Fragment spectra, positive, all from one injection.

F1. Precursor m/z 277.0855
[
{277.0854, 461} = C18H13O3+ (precursor)
{259.0748, 107} = C18H11O2+
{235.1682, 71}
{229.0650, 388} = C17H9O+
{221.0597, 999} = C15H9O2+
{215.0854, 255} = C17H11+
{203.0858, 133} = C16H11+
{203.0482, 125}
{177.0701, 142} = C14H9+
{135.0230, 73}
]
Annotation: The ion is best explained as C18H13O3+. RT 3.0 min.

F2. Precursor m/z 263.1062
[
{263.1071, 412} = C18H15O2+ (precursor)
{245.0959, 557} = C18H13O+
{233.0958, 280} = C17H13O+
{207.0807, 999} = C15H11O+
{189.0704, 142} = C15H9+
{179.0156, 100}
{171.1010, 41}
{149.0121, 96}
{135.0231, 121}
{97.0649, 41} = C6H9O+
]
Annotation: Level 4: C18H15O2+. RT 3.1 min.

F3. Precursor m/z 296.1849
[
{296.1854, 208} = C16H26NO4+ (precursor)
{278.1747, 125} = C16H24NO3+
{273.0544, 64}
{255.0441, 619}
{237.0337, 104}
{207.1011, 85} = C12H15O3+
{148.1332, 999} = C7H18NO2+
{130.1226, 350} = C7H16NO+
{107.0491, 166} = C7H7O+
{76.0758, 62} = C3H10NO+
]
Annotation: C16H26NO4+; most likely C16H25NO4 as [M+H]+. No structure assigned. Likely class: Phenols. Estimated probability 0.96. RT 3.2 min.

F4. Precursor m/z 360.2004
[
{314.1966, 37}
{200.1393, 50}
{174.0762, 999} = C7H12NO4+
{156.0655, 869} = C7H10NO3+
{130.0859, 31}
{128.0705, 650} = C6H10NO2+
{126.0915, 107} = C7H12NO+
{101.0598, 89} = C5H9O2+
{86.0965, 159} = C5H12N+
]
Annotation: Composition C17H30NO7+; not identified further. Likely class: Carboxylic acids and derivatives. Estimated probability 0.97. RT 3.2 min.

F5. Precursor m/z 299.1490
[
{299.1508, 999} = C16H19N4O2+ (precursor)
{253.0843, 34}
{239.0709, 95}
{178.0863, 89} = C10H12NO2+
{175.0757, 147} = C11H11O2+
{124.0868, 165} = C6H10N3+
{123.0788, 162} = C6H9N3+•
{123.0444, 233} = C7H7O2+
{122.0714, 620} = C6H8N3+
{81.0446, 150} = C4H5N2+
]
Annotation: Formula C16H18N4O2 ([M+H]+), rings plus double bonds: 10. No structure assigned. RT 3.3 min.

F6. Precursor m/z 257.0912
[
{257.0917, 999} = C14H13N2O3+ (precursor)
{239.0811, 66} = C14H11N2O2+
{229.0970, 314} = C13H13N2O2+
{211.0864, 329} = C13H11N2O+
{169.0763, 11}
]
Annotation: C14H13N2O3+; most likely C14H12N2O3 as [M+H]+. No structure assigned. Estimated probability 0.99. RT 3.3 min.

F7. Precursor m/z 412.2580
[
{412.2591, 403} = C24H34N3O3+ (precursor)
{234.1488, 179} = C14H20NO2+
{233.1646, 161} = C14H21N2O+
{162.0913, 999} = C10H12NO+
{130.1226, 72} = C7H16NO+
{105.0335, 64} = C7H5O+
]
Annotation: C24H34N3O3+; most likely C24H33N3O3 as [M+H]+. No structure assigned. Likely class: Benzene and substituted derivatives. Estimated probability 0.94. RT 3.5 min.
Ranked candidates for C24H33N3O3 [M+H]+: NCCCN(CCCCN(CCCO)C(=O)c1ccccc1)C(=O)c1ccccc1 (in silico) 0.11; something else 0.89

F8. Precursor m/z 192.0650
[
{192.0654, 367} = C10H10NO3+ (precursor)
{146.0600, 999} = C9H8NO+
{128.0193, 120}
{107.9598, 63}
{105.9630, 87}
]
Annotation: C10H10NO3+; most likely C10H9NO3 as [M+H]+. No structure assigned. Likely class: Indoles and derivatives. Estimated probability 0.97. RT 3.5 min.
Ranked candidates for C10H9NO3 [M+H]+: 5-hydroxyindole-3-acetic acid, O=C(O)Cc1c[nH]c2ccc(O)cc12 0.21; (2-oxo-2,3-dihydro-1H-indol-3-yl)acetic acid, O=C(O)CC1C(O)=Nc2ccccc21 0.09; something else 0.70

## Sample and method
Sample origin: Ceratotherium simum
Acquired on: Q Exactive
Extract: 50% methanol
Method: LC-MS/MS, Q Exactive, DDA
Material: feces
Project: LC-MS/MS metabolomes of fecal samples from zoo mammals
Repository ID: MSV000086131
